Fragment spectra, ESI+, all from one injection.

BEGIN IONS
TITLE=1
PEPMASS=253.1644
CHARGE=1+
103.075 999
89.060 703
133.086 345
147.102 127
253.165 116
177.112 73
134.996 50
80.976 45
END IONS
Ion formula C11H25O6+; adduct and structure open. Observed at 3.3 min.
Peak formulas, by exact mass: 89.060 C4H9O2+; 103.075 C5H11O2+; 133.086 C6H13O3+; 147.102 C7H15O3+; 177.112 C8H17O4+ loss of C3H8O2; 253.165 C11H25O6+ precursor

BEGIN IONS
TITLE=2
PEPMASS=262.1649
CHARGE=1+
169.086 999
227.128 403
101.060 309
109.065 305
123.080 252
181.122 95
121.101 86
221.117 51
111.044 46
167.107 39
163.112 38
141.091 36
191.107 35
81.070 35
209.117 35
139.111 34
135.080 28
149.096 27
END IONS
Likely formula C12H20O5 ([M+NH4]+, ion C12H24NO5+). Observed at 3.5 min.
Peak formulas, by exact mass: 101.060 C5H9O2+; 109.065 C7H9O+; 111.044 C6H7O2+; 121.101 C9H13+; 123.080 C8H11O+; 169.086 C9H13O3+ loss of C3H11NO2; 181.122 C11H17O2+ loss of CH7NO3; 227.128 C12H19O4+ loss of H2O + NH3

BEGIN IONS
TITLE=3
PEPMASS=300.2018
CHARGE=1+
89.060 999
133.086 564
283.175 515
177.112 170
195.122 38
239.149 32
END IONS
[M+NH4]+ of C12H26O7: Hexaethylene glycol, OCCOCCOCCOCCOCCOCCO. Likely class: Organooxygen compounds. Observed at 2.9 min.
Peak formulas, by exact mass: 89.060 C4H9O2+ (piece *CCOCCO); 133.086 C6H13O3+ (piece *CCOCCOCCO); 283.175 C12H27O7+ loss of NH3
Ranked candidates for C12H26O7 [M+NH4]+: Hexaethylene glycol, OCCOCCOCCOCCOCCOCCO: 95%; none of these: 5%

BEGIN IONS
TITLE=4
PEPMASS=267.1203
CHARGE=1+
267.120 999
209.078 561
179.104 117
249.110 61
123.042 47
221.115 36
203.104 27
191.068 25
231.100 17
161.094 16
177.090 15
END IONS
Likely formula C12H20O5 ([M+Na]+, ion C12H20NaO5+). Observed at 3.5 min.
Peak formulas, by exact mass: 123.042 C5H8NaO2+; 179.104 C9H16NaO2+ loss of C3H4O3; 191.068 C9H12NaO3+ loss of C3H8O2; 203.104 C11H16NaO2+ loss of CH2O2 + H2O; 209.078 C9H14NaO4+ loss of C3H6O; 221.115 C11H18NaO3+ loss of CH2O2; 249.110 C12H18NaO4+ loss of H2O; 267.120 C12H20NaO5+ precursor

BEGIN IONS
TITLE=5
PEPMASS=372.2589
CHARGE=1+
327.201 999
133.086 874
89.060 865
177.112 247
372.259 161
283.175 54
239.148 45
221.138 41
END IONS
Likely formula C16H34O8 ([M+NH4]+, ion C16H38NO8+). Observed at 3.3 min.
Peak formulas, by exact mass: 89.060 C4H9O2+; 133.086 C6H13O3+; 177.112 C8H17O4+; 239.148 C10H23O6+; 283.175 C12H27O7+ loss of C4H11NO; 327.201 C14H31O8+ loss of C2H7N; 372.259 C16H38NO8+ precursor
Ranked candidates for C16H34O8 [M+NH4]+: CCOCCOCCOCCOCCOCCOCCOCCO: 20%; none of these: 80%

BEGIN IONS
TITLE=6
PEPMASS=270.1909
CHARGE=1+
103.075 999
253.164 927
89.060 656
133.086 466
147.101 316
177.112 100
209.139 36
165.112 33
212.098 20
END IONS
[M+NH4]+ of C11H24O6: 2,5,8,11,14-Pentaoxahexadecan-16-ol, COCCOCCOCCOCCOCCO. Likely class: Organooxygen compounds. Observed at 3.3 min.
Peak formulas, by exact mass: 89.060 C4H9O2+; 103.075 C5H11O2+ (piece *CCOCCOC); 133.086 C6H13O3+; 147.101 C7H15O3+ (piece *CCOCCOCCOC); 177.112 C8H17O4+ loss of C3H11NO2; 253.164 C11H25O6+ loss of NH3
Ranked candidates for C11H24O6 [M+NH4]+: 2,5,8,11,14-Pentaoxahexadecan-16-ol, COCCOCCOCCOCCOCCO: 95%; none of these: 5%

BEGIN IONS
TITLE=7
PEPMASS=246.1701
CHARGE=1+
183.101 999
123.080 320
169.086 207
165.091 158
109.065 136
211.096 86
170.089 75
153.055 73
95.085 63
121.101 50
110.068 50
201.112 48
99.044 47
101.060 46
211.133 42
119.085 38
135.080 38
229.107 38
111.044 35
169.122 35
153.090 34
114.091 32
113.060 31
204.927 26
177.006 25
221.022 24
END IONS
Likely formula C12H20O4 ([M+NH4]+, ion C12H24NO4+). Observed at 3.5 min.
Peak formulas, by exact mass: 95.085 C7H11+; 99.044 C5H7O2+; 101.060 C5H9O2+; 109.065 C7H9O+; 121.101 C9H13+; 123.080 C8H11O+; 165.091 C10H13O2+ loss of C2H11NO2; 169.086 C9H13O3+ loss of C3H11NO; 183.101 C10H15O3+ loss of C2H9NO; 201.112 C10H17O4+ loss of C2H7N; 211.133 C12H19O3+ loss of H2O + NH3

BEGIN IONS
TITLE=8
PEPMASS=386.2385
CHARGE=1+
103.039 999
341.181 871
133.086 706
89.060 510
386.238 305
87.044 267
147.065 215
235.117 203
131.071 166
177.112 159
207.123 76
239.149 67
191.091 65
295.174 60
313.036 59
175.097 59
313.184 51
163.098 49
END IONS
Likely formula C16H32O9 ([M+NH4]+, ion C16H36NO9+). Observed at 3.4 min.
Peak formulas, by exact mass: 87.044 C4H7O2+; 89.060 C4H9O2+; 103.039 C4H7O3+; 131.071 C6H11O3+; 133.086 C6H13O3+; 147.065 C6H11O4+; 175.097 C8H15O4+; 177.112 C8H17O4+; 191.091 C8H15O5+; 207.123 C9H19O5+; 239.149 C10H23O6+; 295.174 C13H27O7+ loss of C3H9NO2; 341.181 C14H29O9+ loss of C2H7N; 386.238 C16H36NO9+ precursor
Ranked candidates for C16H32O9 [M+NH4]+: CCOC(=O)COCCOCCOCCOCCOCCOCCO: 14%; none of these: 86%

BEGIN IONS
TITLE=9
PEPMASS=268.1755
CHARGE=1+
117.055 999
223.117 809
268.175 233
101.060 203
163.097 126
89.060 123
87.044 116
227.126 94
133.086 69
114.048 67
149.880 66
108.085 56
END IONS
Likely formula C11H22O6 ([M+NH4]+, ion C11H26NO6+). Observed at 2.8 min.
Peak formulas, by exact mass: 87.044 C4H7O2+; 89.060 C4H9O2+; 101.060 C5H9O2+; 117.055 C5H9O3+; 133.086 C6H13O3+; 163.097 C7H15O4+; 223.117 C9H19O6+ loss of C2H7N; 268.175 C11H26NO6+ precursor

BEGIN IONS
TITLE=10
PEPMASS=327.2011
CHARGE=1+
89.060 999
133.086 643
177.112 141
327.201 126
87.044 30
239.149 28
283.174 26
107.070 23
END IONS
Ion formula C14H31O8+; adduct and structure open. Likely class: Organooxygen compounds. Observed at 3.3 min.
Peak formulas, by exact mass: 89.060 C4H9O2+; 133.086 C6H13O3+; 177.112 C8H17O4+; 327.201 C14H31O8+ precursor

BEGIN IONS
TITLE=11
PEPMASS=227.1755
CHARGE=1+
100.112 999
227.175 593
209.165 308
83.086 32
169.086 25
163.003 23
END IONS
Ion formula C12H23N2O2+; adduct and structure open. Observed at 3.0 min.
Peak formulas, by exact mass: 100.112 C6H14N+; 209.165 C12H21N2O+ loss of H2O; 227.175 C12H23N2O2+ precursor

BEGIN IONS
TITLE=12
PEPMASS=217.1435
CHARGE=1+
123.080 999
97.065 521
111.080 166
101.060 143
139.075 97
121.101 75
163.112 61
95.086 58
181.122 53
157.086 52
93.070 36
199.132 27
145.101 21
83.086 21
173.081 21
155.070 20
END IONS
Likely formula C11H20O4 ([M+H]+, ion C11H21O4+). Observed at 3.4 min.
Peak formulas, by exact mass: 95.086 C7H11+; 97.065 C6H9O+; 101.060 C5H9O2+; 111.080 C7H11O+; 121.101 C9H13+ loss of C2H8O4; 123.080 C8H11O+ loss of C3H10O3; 139.075 C8H11O2+ loss of C3H10O2; 157.086 C8H13O3+ loss of C3H8O; 163.112 C11H15O+ loss of 3 H2O; 181.122 C11H17O2+ loss of 2 H2O

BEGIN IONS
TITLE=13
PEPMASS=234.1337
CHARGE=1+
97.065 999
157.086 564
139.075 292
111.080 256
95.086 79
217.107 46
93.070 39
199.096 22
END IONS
Likely formula C10H16O5 ([M+NH4]+, ion C10H20NO5+). Observed at 3.4 min.
Peak formulas, by exact mass: 95.086 C7H11+; 97.065 C6H9O+; 111.080 C7H11O+; 139.075 C8H11O2+ loss of C2H9NO3; 157.086 C8H13O3+ loss of C2H7NO2; 217.107 C10H17O5+ loss of NH3

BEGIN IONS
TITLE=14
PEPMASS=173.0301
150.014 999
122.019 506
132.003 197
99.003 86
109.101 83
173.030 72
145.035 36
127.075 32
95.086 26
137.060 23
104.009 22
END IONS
Unassigned. Observed at 2.8 min.

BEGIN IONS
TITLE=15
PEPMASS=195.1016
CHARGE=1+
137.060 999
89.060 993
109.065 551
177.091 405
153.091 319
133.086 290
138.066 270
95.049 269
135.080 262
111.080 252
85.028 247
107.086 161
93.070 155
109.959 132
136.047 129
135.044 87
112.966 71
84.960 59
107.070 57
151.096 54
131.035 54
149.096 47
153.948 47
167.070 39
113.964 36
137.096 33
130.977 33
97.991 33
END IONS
Ion formula C11H15O3+; adduct and structure open. Observed at 2.7 min.
Peak formulas, by exact mass: 85.028 C4H5O2+; 93.070 C7H9+; 95.049 C6H7O+; 107.070 C4H11O3+ loss of C7H4; 107.086 C8H11+ loss of C3H4O3; 109.065 C7H9O+ loss of C4H6O2; 111.080 C7H11O+ loss of C4H4O2; 135.044 C8H7O2+ loss of C3H8O; 135.080 C9H11O+ loss of C2H4O2; 137.060 C8H9O2+ loss of C3H6O; 149.096 C10H13O+ loss of CH2O2; 153.091 C9H13O2+ loss of C2H2O; 177.091 C11H13O2+ loss of H2O

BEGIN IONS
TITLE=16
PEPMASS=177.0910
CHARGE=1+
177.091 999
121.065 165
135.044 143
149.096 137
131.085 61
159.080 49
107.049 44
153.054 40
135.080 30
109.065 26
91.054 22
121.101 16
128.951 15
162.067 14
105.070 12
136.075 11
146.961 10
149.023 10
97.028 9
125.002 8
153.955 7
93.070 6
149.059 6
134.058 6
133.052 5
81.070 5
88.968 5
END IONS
Ion formula C11H13O2+; adduct and structure open. Observed at 3.5 min.
Peak formulas, by exact mass: 91.054 C7H7+ loss of C4H6O2; 97.028 C5H5O2+ loss of C6H8; 105.070 C8H9+ loss of C3H4O2; 107.049 C7H7O+ loss of C4H6O; 109.065 C7H9O+ loss of C4H4O; 121.065 C8H9O+ loss of C3H4O; 121.101 C9H13+ loss of C2O2; 131.085 C10H11+ loss of CH2O2; 135.044 C8H7O2+ loss of C3H6; 135.080 C9H11O+ loss of C2H2O; 149.096 C10H13O+ loss of CO; 159.080 C11H11O+ loss of H2O; 177.091 C11H13O2+ precursor

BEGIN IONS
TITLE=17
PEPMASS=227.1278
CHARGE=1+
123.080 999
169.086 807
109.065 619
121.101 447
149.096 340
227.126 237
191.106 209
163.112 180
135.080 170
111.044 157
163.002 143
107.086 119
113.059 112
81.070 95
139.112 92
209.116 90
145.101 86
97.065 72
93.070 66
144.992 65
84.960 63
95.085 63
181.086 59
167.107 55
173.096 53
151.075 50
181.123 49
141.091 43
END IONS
Ion formula C12H19O4+; adduct and structure open. Observed at 3.5 min.
Peak formulas, by exact mass: 81.070 C6H9+; 93.070 C7H9+; 95.085 C7H11+; 97.065 C6H9O+; 107.086 C8H11+; 109.065 C7H9O+; 111.044 C6H7O2+; 113.059 C6H9O2+; 121.101 C9H13+; 123.080 C8H11O+; 135.080 C9H11O+ loss of C3H8O3; 139.112 C9H15O+ loss of C3H4O3; 141.091 C8H13O2+ loss of C4H6O2; 145.101 C11H13+ loss of CH6O4; 149.096 C10H13O+ loss of C2H6O3; 151.075 C9H11O2+ loss of C3H8O2; 163.112 C11H15O+ loss of CH2O2 + H2O; 167.107 C10H15O2+ loss of C2H4O2; 169.086 C9H13O3+ loss of C3H6O; 173.096 C12H13O+ loss of 3 H2O; 181.086 C10H13O3+ loss of C2H6O; 181.123 C11H17O2+ loss of CH2O2; 191.106 C12H15O2+ loss of 2 H2O; 209.116 C12H17O3+ loss of H2O; 227.126 C12H19O4+ precursor

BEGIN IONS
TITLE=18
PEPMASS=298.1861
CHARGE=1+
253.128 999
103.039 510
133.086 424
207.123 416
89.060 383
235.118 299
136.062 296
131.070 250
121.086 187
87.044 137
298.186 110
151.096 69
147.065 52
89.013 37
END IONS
Ion formula C12H28NO7+; adduct and structure open. Observed at 2.5 min.
Peak formulas, by exact mass: 87.044 C4H7O2+; 89.060 C4H9O2+; 103.039 C4H7O3+; 121.086 C5H13O3+; 131.070 C6H11O3+; 133.086 C6H13O3+; 147.065 C6H11O4+; 151.096 C6H15O4+; 207.123 C9H19O5+ loss of C3H9NO2; 235.118 C10H19O6+ loss of C2H9NO; 253.128 C10H21O7+ loss of C2H7N; 298.186 C12H28NO7+ precursor

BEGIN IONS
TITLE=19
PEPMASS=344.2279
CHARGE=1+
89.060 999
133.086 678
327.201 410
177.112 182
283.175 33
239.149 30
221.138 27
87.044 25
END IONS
[M+NH4]+ of C14H30O8: heptaethylene glycol, OCCOCCOCCOCCOCCOCCOCCO. Observed at 3.3 min.
Peak formulas, by exact mass: 89.060 C4H9O2+ (piece *CCOCCO); 133.086 C6H13O3+ (piece *CCOCCOCCO); 177.112 C8H17O4+ (piece *CCOCCOCCOCCO); 327.201 C14H31O8+ loss of NH3
Ranked candidates for C14H30O8 [M+NH4]+: heptaethylene glycol, OCCOCCOCCOCCOCCOCCOCCO: 96%; none of these: 4%

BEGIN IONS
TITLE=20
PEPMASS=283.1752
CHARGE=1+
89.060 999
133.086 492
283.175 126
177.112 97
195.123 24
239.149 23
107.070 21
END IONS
[M+H]+ of Hexaethylene glycol (C12H26O7); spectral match. OCCOCCOCCOCCOCCOCCO. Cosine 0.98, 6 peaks. Observed at 2.9 min.
Peak formulas, by exact mass: 89.060 C4H9O2+ (piece *CCOCCO); 133.086 C6H13O3+ (piece *CCOCCOCCO); 177.112 C8H17O4+ (piece *CCOCCOCCOCCO); 195.123 C8H19O5+ (piece *OCCOCCOCCOCCO); 239.149 C10H23O6+ loss of C2H4O; 283.175 C12H27O7+ precursor

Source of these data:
Instrument: Q Exactive
Run type: blank
Study: Non-targted LC-MS/MS of SIO Pier DOM samples pH-opti
Tags: DOM, non-targted metabolomics, San Diego, Ocean
Repository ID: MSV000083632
